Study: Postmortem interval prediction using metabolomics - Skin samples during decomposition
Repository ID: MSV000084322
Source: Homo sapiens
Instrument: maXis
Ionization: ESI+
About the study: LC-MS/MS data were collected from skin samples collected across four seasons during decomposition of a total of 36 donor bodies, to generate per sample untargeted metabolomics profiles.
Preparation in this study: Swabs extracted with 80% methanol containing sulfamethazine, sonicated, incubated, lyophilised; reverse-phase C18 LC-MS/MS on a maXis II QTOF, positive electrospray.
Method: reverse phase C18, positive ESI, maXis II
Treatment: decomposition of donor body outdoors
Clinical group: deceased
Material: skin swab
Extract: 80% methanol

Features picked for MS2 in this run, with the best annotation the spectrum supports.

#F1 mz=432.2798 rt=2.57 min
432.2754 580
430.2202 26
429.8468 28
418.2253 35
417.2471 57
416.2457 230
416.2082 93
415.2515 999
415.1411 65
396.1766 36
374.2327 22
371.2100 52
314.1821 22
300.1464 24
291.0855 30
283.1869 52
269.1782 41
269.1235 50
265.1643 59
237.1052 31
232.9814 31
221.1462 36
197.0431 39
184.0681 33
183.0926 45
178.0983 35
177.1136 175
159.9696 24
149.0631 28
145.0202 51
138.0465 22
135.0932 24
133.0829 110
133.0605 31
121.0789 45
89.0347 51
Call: Ion formula C18H42NO10+; adduct and structure open. Another ion of the same compound would help confirm this. (p = 0.92).
Assigned peaks: 416.2457 = C17H38NO10+ loss of CH4; 415.2515 = C18H39O10+ loss of NH3; 177.1136 = C8H17O4+

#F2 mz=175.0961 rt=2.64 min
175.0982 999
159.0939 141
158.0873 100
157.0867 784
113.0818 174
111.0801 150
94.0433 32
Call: Likely formula C8H14O4 ([M+H]+, ion C8H15O4+). (p = 0.97).
Chance of each structure for C8H14O4 [M+H]+: Suberic acid, O=C(O)CCCCCCC(=O)O, p=0.12; something else, p=0.88
Assigned peaks: 175.0982 = precursor; 157.0867 = C8H13O3+ loss of H2O; 111.0801 = C7H11O+ loss of CH2O2 + H2O

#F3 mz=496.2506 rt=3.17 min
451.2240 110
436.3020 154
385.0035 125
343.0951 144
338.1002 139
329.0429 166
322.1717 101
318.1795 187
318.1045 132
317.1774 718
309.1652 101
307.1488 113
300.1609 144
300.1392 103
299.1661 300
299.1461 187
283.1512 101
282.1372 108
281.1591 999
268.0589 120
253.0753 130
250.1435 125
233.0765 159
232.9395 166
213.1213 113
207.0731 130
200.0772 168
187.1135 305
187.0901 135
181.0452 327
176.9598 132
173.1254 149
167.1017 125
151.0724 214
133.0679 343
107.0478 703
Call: Ion formula C25H38NO9+; adduct and structure open. Another ion of the same compound would help confirm this. (p = 0.91).
Assigned peaks: 300.1609 = C18H22NO3+; 299.1661 = C19H23O3+; 299.1461 = C15H23O6+; 283.1512 = C15H23O5+; 281.1591 = C12H25O7+; 268.0589 = C15H10NO4+; 250.1435 = C14H20NO3+; 200.0772 = C5H14NO7+; 187.1135 = C13H15O+; 107.0478 = C7H7O+

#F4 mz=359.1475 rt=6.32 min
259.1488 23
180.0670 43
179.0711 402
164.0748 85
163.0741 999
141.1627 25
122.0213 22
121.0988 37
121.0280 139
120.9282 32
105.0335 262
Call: Likely formula C20H22O6 ([M+H]+, ion C20H23O6+). Class: Benzene and substituted derivatives. (p = 0.92).
Assigned peaks: 179.0711 = C10H11O3+; 163.0741 = C10H11O2+; 121.0280 = C7H5O2+; 105.0335 = C7H5O+

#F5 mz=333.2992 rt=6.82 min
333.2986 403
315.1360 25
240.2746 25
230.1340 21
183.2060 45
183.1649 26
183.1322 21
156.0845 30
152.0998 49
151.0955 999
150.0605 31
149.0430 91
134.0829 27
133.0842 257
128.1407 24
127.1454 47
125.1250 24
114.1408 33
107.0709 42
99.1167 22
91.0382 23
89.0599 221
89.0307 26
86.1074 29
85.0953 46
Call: Likely formula C19H40O4 ([M+H]+, ion C19H41O4+). Class: Organooxygen compounds. (p = 0.97).
Chance of each structure for C19H40O4 [M+H]+: 2-[2-(2-tridecoxyethoxy)ethoxy]ethanol, CCCCCCCCCCCCCOCCOCCOCCO, p=0.51; 2-[2-[2-(11-methyldodecoxy)ethoxy]ethoxy]ethanol, CC(C)CCCCCCCCCCOCCOCCOCCO, p=0.05; something else, p=0.44
Assigned peaks: 333.2986 = precursor; 151.0955 = C6H15O4+; 107.0709 = C4H11O3+

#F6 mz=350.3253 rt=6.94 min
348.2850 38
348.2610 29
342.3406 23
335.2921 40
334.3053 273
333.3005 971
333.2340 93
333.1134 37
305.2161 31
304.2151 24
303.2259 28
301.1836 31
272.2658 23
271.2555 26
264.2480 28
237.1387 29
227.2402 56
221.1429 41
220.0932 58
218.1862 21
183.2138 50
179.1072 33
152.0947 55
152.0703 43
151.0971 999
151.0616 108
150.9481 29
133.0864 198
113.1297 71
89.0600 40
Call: Likely formula C19H40O4 ([M+NH4]+, ion C19H44NO4+). Class: Organooxygen compounds. (p = 0.94).
Chance of each structure for C19H40O4 [M+NH4]+: 2-[2-(2-tridecoxyethoxy)ethoxy]ethanol, CCCCCCCCCCCCCOCCOCCOCCO, p=0.50; 2-[2-[2-(11-methyldodecoxy)ethoxy]ethoxy]ethanol, CC(C)CCCCCCCCCCOCCOCCOCCO, p=0.08; something else, p=0.42
Assigned peaks: 333.3005 = C19H41O4+ loss of NH3; 151.0971 = C6H15O4+

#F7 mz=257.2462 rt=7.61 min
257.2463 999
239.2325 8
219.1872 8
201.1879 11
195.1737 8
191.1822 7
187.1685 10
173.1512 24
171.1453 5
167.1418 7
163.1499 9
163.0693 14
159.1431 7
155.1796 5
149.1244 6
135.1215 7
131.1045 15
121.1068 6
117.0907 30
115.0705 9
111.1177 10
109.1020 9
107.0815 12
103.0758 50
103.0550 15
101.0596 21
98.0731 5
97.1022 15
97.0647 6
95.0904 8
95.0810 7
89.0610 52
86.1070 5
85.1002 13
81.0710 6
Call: Ion formula C16H33O2+; adduct and structure open. (p = 1.00).
Chance of each structure for C16H32O2 [M+H]+: Methyl pentadecanoate, CCCCCCCCCCCCCCC(=O)OC, p=0.23; Ethyl myristate, CCCCCCCCCCCCCC(=O)OCC, p=0.03; something else, p=0.74
Assigned peaks: 257.2463 = precursor; 195.1737 = C13H23O+ loss of C3H10O; 187.1685 = C11H23O2+ loss of C5H10; 155.1796 = C11H23+; 117.0907 = C6H13O2+; 111.1177 = C8H15+; 109.1020 = C8H13+; 103.0758 = C5H11O2+; 101.0596 = C5H9O2+; 97.1022 = C7H13+; 97.0647 = C6H9O+; 85.1002 = C6H13+; 81.0710 = C6H9+
